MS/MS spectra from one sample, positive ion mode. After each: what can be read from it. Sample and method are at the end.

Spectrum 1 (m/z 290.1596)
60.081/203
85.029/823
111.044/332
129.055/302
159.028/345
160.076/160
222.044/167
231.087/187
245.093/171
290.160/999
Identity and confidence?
acylcarnitine; CAR 6:1;O2; C13H23NO6; [M+H]+. The places of the oxygens and of any double bond are not determined. tR 0.5 min.
Peaks: m/z 60.081 C3H10N+; m/z 85.029 C4H5O2+; m/z 111.044 C6H7O2+; m/z 129.055 C6H9O3+; m/z 160.076 C10H10NO+; m/z 231.087 C10H15O6+; m/z 290.160 C13H24NO6+ (precursor)

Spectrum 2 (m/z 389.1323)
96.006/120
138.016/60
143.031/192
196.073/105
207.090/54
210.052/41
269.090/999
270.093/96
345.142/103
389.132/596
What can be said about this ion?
Likely formula C17H22N2O7 ([M+Na]+, ion C17H22N2NaO7+). Estimated probability 0.95. tR 0.6 min.
Structure candidates for C17H22N2O7 [M+Na]+, most likely first: O=C(O)C1Cc2c([nH]c3ccccc23)C(C(O)C(O)C(O)C(O)CO)N1: 0.22; O=CC(NC(Cc1c[nH]c2ccccc12)C(=O)O)C(O)C(O)C(O)CO (in silico): 0.14; Tryptophan 2-C-mannoside, NC(Cc1c(C2OC(CO)C(O)C(O)C2O)[nH]c2ccccc12)C(=O)O: 0.07; not listed: 0.57
Peaks: m/z 96.006 C2H3NNaO2+; m/z 138.016 C4H5NNaO3+; m/z 143.031 C4H8NaO4+; m/z 196.073 C11H11NNaO+; m/z 207.090 C12H12N2Na+; m/z 269.090 C13H14N2NaO3+; m/z 345.142 C16H22N2NaO5+; m/z 389.132 C17H22N2NaO7+ (precursor)

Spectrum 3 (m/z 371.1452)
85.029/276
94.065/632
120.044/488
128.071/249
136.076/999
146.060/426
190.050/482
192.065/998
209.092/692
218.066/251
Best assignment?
Likely formula C16H22N2O8 ([M+H]+, ion C16H23N2O8+). Estimated probability 0.99. tR 0.6 min.
Structure candidates for C16H22N2O8 [M+H]+, most likely first: NC(CC(=O)c1ccccc1NC1OC(CO)C(O)C(O)C1O)C(=O)O: 0.19; Nc1ccccc1C(=O)CC(NC1OC(CO)C(O)C(O)C1O)C(=O)O (in silico): 0.09; Nc1ccccc1C(=O)CC(NCC(=O)C(O)C(O)C(O)CO)C(=O)O (in silico): 0.03; not listed: 0.69
Peaks: m/z 85.029 C4H5O2+; m/z 94.065 C6H8N+; m/z 120.044 C7H6NO+; m/z 128.071 C6H10NO2+; m/z 136.076 C8H10NO+; m/z 146.060 C9H8NO+; m/z 190.050 C10H8NO3+; m/z 192.065 C10H10NO3+; m/z 209.092 C10H13N2O3+; m/z 218.066 C8H12NO6+

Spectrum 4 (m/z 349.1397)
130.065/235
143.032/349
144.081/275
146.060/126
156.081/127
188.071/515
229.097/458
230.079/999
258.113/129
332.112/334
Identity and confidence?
Ion formula probably C17H21N2O6+. Another ion of the same compound would help confirm this. Estimated probability 0.88. tR 0.7 min.
Peaks: m/z 130.065 C9H8N+; m/z 144.081 C10H10N+; m/z 146.060 C9H8NO+; m/z 156.081 C11H10N+; m/z 188.071 C11H10NO2+; m/z 229.097 C13H13N2O2+; m/z 230.079 C10H14O6+•; m/z 258.113 C15H16NO3+; m/z 332.112 C17H18NO6+

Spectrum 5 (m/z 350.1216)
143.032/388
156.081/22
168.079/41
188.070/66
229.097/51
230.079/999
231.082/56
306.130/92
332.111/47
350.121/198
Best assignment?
Likely formula C15H21NO7 ([M+Na]+, ion C15H21NNaO7+). Estimated probability 0.98. tR 0.8 min.
Structure candidates for C15H21NO7 [M+Na]+, most likely first: O=CC(NC(Cc1ccccc1)C(=O)O)C(O)C(O)C(O)CO: 0.15; not listed: 0.85
Peaks: m/z 143.032 C4H8NaO4+; m/z 168.079 C10H11NNa+; m/z 188.070 C11H10NO2+; m/z 230.079 C11H13NNaO3+; m/z 306.130 C14H21NNaO5+; m/z 332.111 C15H19NNaO6+; m/z 350.121 C15H21NNaO7+ (precursor)

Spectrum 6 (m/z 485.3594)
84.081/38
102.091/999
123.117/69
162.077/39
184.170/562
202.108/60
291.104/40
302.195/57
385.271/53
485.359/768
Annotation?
Likely formula C26H48N2O6 ([M+H]+, ion C26H49N2O6+). Estimated probability 0.97. tR 1.0 min.
Structure candidates for C26H48N2O6 [M+H]+, most likely first: CC1(C)CC(OC(=O)CCC(=O)OC2CC(C)(C)N(CCO)C(C)(C)C2)CC(C)(C)N1CCO: 0.49; CCON1C(C)(C)CC(OC(=O)CCC(=O)OC2CC(C)(C)N(OCC)C(C)(C)C2)CC1(C)C: 0.05; not listed: 0.46
Peaks: m/z 102.091 C5H12NO+; m/z 123.117 C9H15+; m/z 184.170 C11H22NO+; m/z 202.108 C9H16NO4+; m/z 385.271 C20H37N2O5+; m/z 485.359 C26H49N2O6+ (precursor)

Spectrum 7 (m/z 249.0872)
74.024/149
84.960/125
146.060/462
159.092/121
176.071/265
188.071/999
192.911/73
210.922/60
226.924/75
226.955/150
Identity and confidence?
Likely formula C12H12N2O4 ([M+H]+, ion C12H13N2O4+). Estimated probability 0.96. tR 1.1 min.
Structure candidates for C12H12N2O4 [M+H]+, most likely first: 3-(2-amino-2-carboxyethyl)indole-1-carboxylic acid, NC(Cc1cn(C(=O)O)c2ccccc12)C(=O)O: 0.35; 2-(carboxyamino)-3-(1H-indol-3-yl)propanoic acid, O=C(O)NC(Cc1c[nH]c2ccccc12)C(=O)O: 0.14; not listed: 0.51
Peaks: m/z 74.024 C2H4NO2+; m/z 146.060 C9H8NO+; m/z 159.092 C10H11N2+; m/z 176.071 C10H10NO2+; m/z 188.071 C11H10NO2+

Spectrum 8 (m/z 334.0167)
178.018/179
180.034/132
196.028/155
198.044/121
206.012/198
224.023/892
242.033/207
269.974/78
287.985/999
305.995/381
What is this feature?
No annotation. tR 1.1 min.

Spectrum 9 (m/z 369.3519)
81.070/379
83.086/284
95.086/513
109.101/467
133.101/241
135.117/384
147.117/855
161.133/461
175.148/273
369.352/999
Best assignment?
Ion formula C27H45+; adduct and structure open. Estimated probability 1.00. tR 1.4 min.
Peaks: m/z 81.070 C6H9+; m/z 83.086 C6H11+; m/z 95.086 C7H11+; m/z 109.101 C8H13+; m/z 133.101 C10H13+; m/z 135.117 C10H15+; m/z 147.117 C11H15+; m/z 161.133 C12H17+; m/z 175.148 C13H19+; m/z 369.352 C27H45+ (precursor)

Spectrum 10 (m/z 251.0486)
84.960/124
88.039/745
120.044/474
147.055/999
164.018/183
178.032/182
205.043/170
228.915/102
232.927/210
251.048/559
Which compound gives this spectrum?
Likely formula C11H10N2O3S ([M+H]+, ion C11H11N2O3S+). Estimated probability 0.94. tR 1.5 min.
Structure candidates for C11H10N2O3S [M+H]+, most likely first: O=C(O)C1CSC2(N1)C(=O)Nc1ccccc12: 0.11; O=C(O)C1CSC2Nc3ccccc3C(=O)N21 (in silico): 0.07; O=C(O)C1CSC(c2nc3ccccc3o2)N1 (in silico): 0.06; not listed: 0.76
Peaks: m/z 88.039 C3H6NO2+; m/z 120.044 C7H6NO+; m/z 147.055 C8H7N2O+; m/z 178.032 C9H8NOS+; m/z 205.043 C10H9N2OS+; m/z 251.048 C11H11N2O3S+ (precursor)

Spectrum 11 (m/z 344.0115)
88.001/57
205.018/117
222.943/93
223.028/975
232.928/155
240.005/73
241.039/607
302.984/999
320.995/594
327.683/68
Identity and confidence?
No annotation. tR 1.6 min.

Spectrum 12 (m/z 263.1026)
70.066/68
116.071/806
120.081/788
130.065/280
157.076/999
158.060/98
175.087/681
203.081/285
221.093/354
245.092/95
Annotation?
Likely formula C13H14N2O4 ([M+H]+, ion C13H15N2O4+). Estimated probability 0.70. tR 2.0 min.
Structure candidates for C13H14N2O4 [M+H]+, most likely first: CC(=O)N1C(C(=O)O)CC2(O)c3ccccc3NC12: 0.16; not listed: 0.84
Peaks: m/z 70.066 C4H8N+; m/z 116.071 C5H10NO2+; m/z 120.081 C8H10N+; m/z 130.065 C9H8N+; m/z 157.076 C10H9N2+; m/z 158.060 C10H8NO+; m/z 175.087 C10H11N2O+; m/z 203.081 C11H11N2O2+; m/z 221.093 C11H13N2O3+; m/z 245.092 C13H13N2O3+

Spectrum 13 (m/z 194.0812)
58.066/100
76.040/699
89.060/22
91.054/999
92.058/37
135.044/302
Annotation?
Best structure, with high confidence: Phenylacetylglycine, O=C(O)CNC(=O)Cc1ccccc1 (C10H11NO3, [M+H]+). Estimated probability 0.93. tR 2.1 min.
Structure candidates for C10H11NO3 [M+H]+, most likely first: Phenylacetylglycine, O=C(O)CNC(=O)Cc1ccccc1: 0.93; not listed: 0.07
Peaks: m/z 58.066 C3H8N+; m/z 76.040 C2H6NO2+; m/z 91.054 C7H7+ benzyl/tropylium; m/z 135.044 C8H7O2+

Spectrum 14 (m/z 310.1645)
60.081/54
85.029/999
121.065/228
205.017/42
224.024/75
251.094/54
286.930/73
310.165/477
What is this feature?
Ion formula C16H24NO5+; adduct and structure open. Estimated probability 0.99. tR 2.1 min.
Peaks: m/z 60.081 C3H10N+; m/z 85.029 C4H5O2+; m/z 121.065 C8H9O+; m/z 310.165 C16H24NO5+ (precursor)

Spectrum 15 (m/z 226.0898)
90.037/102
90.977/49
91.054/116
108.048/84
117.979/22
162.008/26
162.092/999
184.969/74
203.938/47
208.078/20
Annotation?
Likely formula C11H15NO2S ([M+H]+, ion C11H16NO2S+). Estimated probability 0.97. tR 2.1 min.
Structure candidates for C11H15NO2S [M+H]+, most likely first: CS(=O)CCNC(=O)Cc1ccccc1 (in silico): 0.20; not listed: 0.80
Peaks: m/z 90.037 C3H8NS+; m/z 91.054 C7H7+; m/z 108.048 C3H10NOS+; m/z 162.092 C10H12NO+

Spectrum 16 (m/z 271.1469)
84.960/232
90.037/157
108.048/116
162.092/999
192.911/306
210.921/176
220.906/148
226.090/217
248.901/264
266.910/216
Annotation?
Not annotated. tR 2.1 min.

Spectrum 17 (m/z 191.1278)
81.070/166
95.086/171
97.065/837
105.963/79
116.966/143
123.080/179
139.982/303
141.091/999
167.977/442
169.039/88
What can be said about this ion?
Likely formula C9H18O4 ([M+H]+, ion C9H19O4+). Estimated probability 0.95. tR 2.1 min.
Peaks: m/z 81.070 C6H9+; m/z 95.086 C7H11+; m/z 97.065 C6H9O+; m/z 123.080 C8H11O+; m/z 141.091 C8H13O2+

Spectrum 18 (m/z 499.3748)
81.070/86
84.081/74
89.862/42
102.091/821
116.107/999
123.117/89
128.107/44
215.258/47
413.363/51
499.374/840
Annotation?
Likely formula C27H50N2O6 ([M+H]+, ion C27H51N2O6+). Estimated probability 0.95. tR 2.2 min.
Peaks: m/z 81.070 C6H9+; m/z 84.081 C5H10N+; m/z 102.091 C5H12NO+; m/z 116.107 C6H14NO+; m/z 123.117 C9H15+; m/z 128.107 C7H14NO+; m/z 413.363 C25H49O4+; m/z 499.374 C27H51N2O6+ (precursor)

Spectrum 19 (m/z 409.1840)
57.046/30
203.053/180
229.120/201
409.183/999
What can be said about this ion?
Ion formula C19H30NaO8+; adduct and structure open. Estimated probability 0.93. tR 2.4 min.
Structure candidates for C19H30O8 [M+Na]+, most likely first: Citroside A, CC(=O)C=C=C1C(C)(C)CC(O)CC1(C)OC1OC(CO)C(O)C(O)C1O: 0.07; CC1=C(O)C(=O)CC(C)(C)C1C=CC(C)OC1OC(CO)C(O)C(O)C1O: 0.05; not listed: 0.88
Peaks: m/z 203.053 C6H12NaO6+; m/z 229.120 C13H18NaO2+; m/z 409.183 C19H30NaO8+ (precursor)

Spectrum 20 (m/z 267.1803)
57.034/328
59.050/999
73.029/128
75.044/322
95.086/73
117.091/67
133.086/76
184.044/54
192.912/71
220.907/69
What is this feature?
Likely formula C12H26O6 ([M+H]+, ion C12H27O6+). Estimated probability 0.97. tR 2.5 min.
Structure candidates for C12H26O6 [M+H]+, most likely first: 3-[2-[2-(2-hydroxypropoxy)propoxy]propoxy]propane-1,2-diol, CC(O)COC(C)COC(C)COCC(O)CO: 0.16; CC(CO)OCC(C)OCC(C)OCC(O)CO: 0.12; OCCCOCCCOCCCOCC(O)CO (in silico): 0.07; CC(O)COC(CO)COC(C)COC(C)CO (in silico): 0.03; not listed: 0.62
Peaks: m/z 57.034 C3H5O+; m/z 59.050 C3H7O+; m/z 73.029 C3H5O2+; m/z 75.044 C3H7O2+; m/z 95.086 C7H11+; m/z 117.091 C6H13O2+; m/z 133.086 C6H13O3+

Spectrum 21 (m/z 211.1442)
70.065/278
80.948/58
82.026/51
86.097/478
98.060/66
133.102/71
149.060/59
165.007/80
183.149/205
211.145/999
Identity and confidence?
Ion formula C11H19N2O2+; adduct and structure open. Likely class: Carboxylic acids and derivatives. Estimated probability 1.00. tR 2.5 min.
Structure candidates for C11H18N2O2 [M+H]+, most likely first: Cyclo(proline-leucine), CC(C)CC1NC(=O)C2CCCN2C1=O: 0.28; not listed: 0.72
Peaks: m/z 70.065 C4H8N+; m/z 86.097 C5H12N+; m/z 98.060 C5H8NO+; m/z 133.102 C10H13+; m/z 183.149 C10H19N2O+; m/z 211.145 C11H19N2O2+ (precursor)

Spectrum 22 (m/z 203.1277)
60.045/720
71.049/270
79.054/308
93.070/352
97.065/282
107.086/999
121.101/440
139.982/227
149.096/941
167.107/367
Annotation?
Likely formula C10H18O4 ([M+H]+, ion C10H19O4+). Estimated probability 0.90. tR 2.6 min.
Peaks: m/z 71.049 C4H7O+; m/z 79.054 C6H7+; m/z 93.070 C7H9+; m/z 97.065 C6H9O+; m/z 107.086 C8H11+; m/z 121.101 C9H13+; m/z 149.096 C10H13O+; m/z 167.107 C10H15O2+

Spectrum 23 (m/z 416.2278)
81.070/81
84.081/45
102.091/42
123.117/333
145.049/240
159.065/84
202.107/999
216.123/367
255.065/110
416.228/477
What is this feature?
Likely formula C20H33NO8 ([M+H]+, ion C20H34NO8+). Estimated probability 0.93. tR 2.7 min.
Structure candidates for C20H33NO8 [M+H]+, most likely first: COC(=O)CCC(=O)OC1CC(C)(C)N(CCOC(=O)CCC(=O)O)C(C)(C)C1 (in silico): 0.21; not listed: 0.79
Peaks: m/z 81.070 C6H9+; m/z 84.081 C5H10N+; m/z 102.091 C5H12NO+; m/z 123.117 C9H15+; m/z 145.049 C6H9O4+; m/z 159.065 C7H11O4+; m/z 202.107 C9H16NO4+; m/z 216.123 C10H18NO4+; m/z 416.228 C20H34NO8+ (precursor)

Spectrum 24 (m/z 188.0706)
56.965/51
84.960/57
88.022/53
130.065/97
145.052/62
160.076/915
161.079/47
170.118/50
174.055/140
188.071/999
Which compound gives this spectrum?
Ion formula C11H10NO2+; adduct and structure open. Estimated probability 0.99. tR 2.7 min.
Peaks: m/z 130.065 C9H8N+; m/z 160.076 C10H10NO+; m/z 174.055 C10H8NO2+; m/z 188.071 C11H10NO2+ (precursor)

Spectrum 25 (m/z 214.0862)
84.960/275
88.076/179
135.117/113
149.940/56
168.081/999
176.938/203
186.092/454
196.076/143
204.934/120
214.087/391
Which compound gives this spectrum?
Likely formula C13H11NO2 ([M+H]+, ion C13H12NO2+). Estimated probability 0.96. tR 2.7 min.
Peaks: m/z 168.081 C12H10N+; m/z 186.092 C12H12NO+; m/z 196.076 C13H10NO+; m/z 214.087 C13H12NO2+ (precursor)

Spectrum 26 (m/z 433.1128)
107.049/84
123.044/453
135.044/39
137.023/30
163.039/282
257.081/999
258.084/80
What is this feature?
Ion formula C21H21O10+; adduct and structure open. Estimated probability 1.00. tR 2.7 min.
Peaks: m/z 107.049 C7H7O+; m/z 123.044 C7H7O2+; m/z 163.039 C9H7O3+; m/z 257.081 C15H13O4+

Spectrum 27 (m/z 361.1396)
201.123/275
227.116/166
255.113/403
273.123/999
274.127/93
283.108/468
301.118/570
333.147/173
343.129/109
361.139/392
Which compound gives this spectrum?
Likely formula C18H20N2O6 ([M+H]+, ion C18H21N2O6+). Estimated probability 0.94. tR 2.9 min.
Structure candidates for C18H20N2O6 [M+H]+, most likely first: CC1=C(CCC(=O)O)C(=Cc2[nH]c(C=O)c(C)c2CCC(=O)O)NC1=O (in silico): 0.09; Cc1c(-c2[nH]c(C=O)c(CCC(=O)O)c2C)[nH]c(C=O)c1CCC(=O)O (in silico): 0.03; Cc1c(C=O)[nH]c(-c2[nH]c(C=O)c(C)c2CCC(=O)O)c1CCC(=O)O (in silico): 0.03; not listed: 0.85
Peaks: m/z 255.113 C15H15N2O2+; m/z 273.123 C15H17N2O3+; m/z 283.108 C16H15N2O3+; m/z 301.118 C16H17N2O4+; m/z 343.129 C18H19N2O5+; m/z 361.139 C18H21N2O6+ (precursor)

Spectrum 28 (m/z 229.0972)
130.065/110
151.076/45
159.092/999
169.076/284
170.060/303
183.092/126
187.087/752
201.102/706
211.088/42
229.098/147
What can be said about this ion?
N-Acetyltryptophan, C13H14N2O3, [M+H-H2O]+, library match (level 2). SMILES CC(=O)NC(Cc1c[nH]c2ccccc12)C(=O)O. tR 2.9 min.
Peaks: m/z 130.065 C9H8N+ indolylmethyl (quinolinium); m/z 159.092 C10H11N2+ tryptophan immonium; m/z 169.076 C11H9N2+; m/z 170.060 C11H8NO+; m/z 183.092 C12H11N2+; m/z 187.087 C11H11N2O+; m/z 201.102 C12H13N2O+; m/z 229.098 C13H13N2O2+ (precursor)

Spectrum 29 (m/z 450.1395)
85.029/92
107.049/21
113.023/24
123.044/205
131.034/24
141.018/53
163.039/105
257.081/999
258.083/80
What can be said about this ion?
Likely formula C21H20O10 ([M+NH4]+, ion C21H24NO10+). Estimated probability 0.99. tR 3.0 min.
Structure candidates for C21H20O10 [M+NH4]+, most likely first: O=C1c2ccc(O)cc2OCC1c1ccc(OC2OC(C(=O)O)C(O)C(O)C2O)cc1 (in silico): 0.18; Dihydrodaidzein 7-O-glucuronide, O=C1c2ccc(OC3OC(C(=O)O)C(O)C(O)C3O)cc2OCC1c1ccc(O)cc1: 0.11; not listed: 0.71
Peaks: m/z 85.029 C4H5O2+; m/z 123.044 C7H7O2+; m/z 141.018 C6H5O4+; m/z 163.039 C9H7O3+; m/z 257.081 C15H13O4+

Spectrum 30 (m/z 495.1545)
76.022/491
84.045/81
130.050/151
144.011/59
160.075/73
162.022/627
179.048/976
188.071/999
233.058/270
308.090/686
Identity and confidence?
Likely formula C21H26N4O8S ([M+H]+, ion C21H27N4O8S+). Estimated probability 0.95. tR 3.0 min.
Peaks: m/z 76.022 C2H6NS+; m/z 84.045 C4H6NO+; m/z 130.050 C5H8NO3+; m/z 144.011 C5H6NO2S+; m/z 160.075 C10H10NO+; m/z 162.022 C5H8NO3S+; m/z 188.071 C11H10NO2+

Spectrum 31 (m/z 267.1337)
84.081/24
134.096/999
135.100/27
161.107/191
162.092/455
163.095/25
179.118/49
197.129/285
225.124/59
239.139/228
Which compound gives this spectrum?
Likely formula C13H18N2O4 ([M+H]+, ion C13H19N2O4+). Estimated probability 0.91. tR 3.0 min.
Structure candidates for C13H18N2O4 [M+H]+, most likely first: CC(=O)NC(CCCCn1cccc1C=O)C(=O)O (in silico): 0.19; not listed: 0.81
Peaks: m/z 134.096 C9H12N+; m/z 161.107 C10H13N2+; m/z 162.092 C10H12NO+; m/z 179.118 C10H15N2O+; m/z 197.129 C10H17N2O2+; m/z 225.124 C11H17N2O3+; m/z 239.139 C12H19N2O3+

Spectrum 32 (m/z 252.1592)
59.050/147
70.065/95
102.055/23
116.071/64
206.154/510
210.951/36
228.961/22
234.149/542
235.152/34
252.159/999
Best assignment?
Likely formula C14H21NO3 ([M+H]+, ion C14H22NO3+). Estimated probability 0.89. tR 3.0 min.
Structure candidates for C14H21NO3 [M+H]+, most likely first: CC(C)CC(NCCc1ccc(O)cc1)C(=O)O: 0.10; 8-(5-hydroxy-6-methyl-2-pyridinyl)octanoic acid, Cc1nc(CCCCCCCC(=O)O)ccc1O: 0.06; 2-[(2-hydroxy-2-phenylethyl)amino]-4-methylpentanoic acid, CC(C)CC(NCC(O)c1ccccc1)C(=O)O: 0.05; not listed: 0.79
Peaks: m/z 59.050 C3H7O+; m/z 70.065 C4H8N+; m/z 102.055 C4H8NO2+; m/z 116.071 C5H10NO2+; m/z 206.154 C13H20NO+; m/z 234.149 C14H20NO2+; m/z 252.159 C14H22NO3+ (precursor)

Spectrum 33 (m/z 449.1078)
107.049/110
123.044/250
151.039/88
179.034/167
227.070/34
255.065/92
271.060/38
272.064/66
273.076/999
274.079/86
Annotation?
Ion formula C21H21O11+; adduct and structure open. Estimated probability 0.99. tR 3.0 min.
Peaks: m/z 107.049 C7H7O+; m/z 123.044 C7H7O2+; m/z 151.039 C8H7O3+; m/z 179.034 C9H7O4+; m/z 255.065 C15H11O4+; m/z 273.076 C15H13O5+

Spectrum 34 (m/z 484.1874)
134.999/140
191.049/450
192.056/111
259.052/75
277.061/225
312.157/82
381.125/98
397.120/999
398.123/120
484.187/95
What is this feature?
Unassigned. tR 3.1 min.

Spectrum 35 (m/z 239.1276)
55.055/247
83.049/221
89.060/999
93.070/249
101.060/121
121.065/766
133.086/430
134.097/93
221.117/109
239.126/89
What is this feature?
Likely formula C13H18O4 ([M+H]+, ion C13H19O4+). Estimated probability 0.79. tR 3.1 min.
Peaks: m/z 55.055 C4H7+; m/z 83.049 C5H7O+; m/z 89.060 C4H9O2+; m/z 93.070 C7H9+; m/z 101.060 C5H9O2+; m/z 121.065 C8H9O+; m/z 133.086 C6H13O3+; m/z 221.117 C13H17O3+; m/z 239.126 C13H19O4+ (precursor)

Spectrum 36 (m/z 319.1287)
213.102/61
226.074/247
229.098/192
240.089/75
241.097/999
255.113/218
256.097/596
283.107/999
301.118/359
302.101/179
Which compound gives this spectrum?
Likely formula C16H18N2O5 ([M+H]+, ion C16H19N2O5+). Estimated probability 0.98. tR 3.1 min.
Structure candidates for C16H18N2O5 [M+H]+, most likely first: C=CC1=C(C)C(=O)NC1(O)C=C1NC(=O)C(CCC(=O)O)=C1C: 0.19; C=CC1=C(C)C(=O)NC1=CC1(O)NC(=O)C(CCC(=O)O)=C1C: 0.08; C=CC1=C(C)C(O)(C=C2NC(=O)C(CCC(=O)O)=C2C)NC1=O: 0.06; not listed: 0.67
Peaks: m/z 213.102 C13H13N2O+; m/z 226.074 C13H10N2O2+•; m/z 229.098 C13H13N2O2+; m/z 241.097 C14H13N2O2+; m/z 255.113 C15H15N2O2+; m/z 256.097 C15H14NO3+; m/z 283.107 C16H15N2O3+; m/z 301.118 C16H17N2O4+; m/z 302.101 C16H16NO5+

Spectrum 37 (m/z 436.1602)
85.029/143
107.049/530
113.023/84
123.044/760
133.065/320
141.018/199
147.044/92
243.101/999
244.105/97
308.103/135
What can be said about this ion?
Likely formula C21H22O9 ([M+NH4]+, ion C21H26NO9+). Likely class: Isoflavonoids. Estimated probability 1.00. tR 3.3 min.
Structure candidates for C21H22O9 [M+NH4]+, most likely first: Equol 7-O-glucuronide, O=C(O)C1OC(Oc2ccc3c(c2)OCC(c2ccc(O)cc2)C3)C(O)C(O)C1O: 0.27; Equol 4'-O-glucuronide, O=C(O)C1OC(Oc2ccc(C3COc4cc(O)ccc4C3)cc2)C(O)C(O)C1O: 0.09; not listed: 0.64
Peaks: m/z 85.029 C4H5O2+; m/z 107.049 C7H7O+; m/z 113.023 C5H5O3+; m/z 123.044 C7H7O2+; m/z 133.065 C9H9O+; m/z 141.018 C6H5O4+; m/z 147.044 C9H7O2+; m/z 243.101 C15H15O3+

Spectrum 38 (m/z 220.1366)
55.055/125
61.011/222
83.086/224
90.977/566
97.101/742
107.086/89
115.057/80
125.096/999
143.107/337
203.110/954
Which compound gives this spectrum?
Ion formula C10H22NO2S+; adduct and structure open. Estimated probability 0.96. tR 3.3 min.
Peaks: m/z 55.055 C4H7+; m/z 61.011 C2H5S+; m/z 83.086 C6H11+; m/z 97.101 C7H13+; m/z 107.086 C8H11+; m/z 115.057 C6H11S+; m/z 125.096 C8H13O+; m/z 143.107 C8H15O2+; m/z 203.110 C10H19O2S+
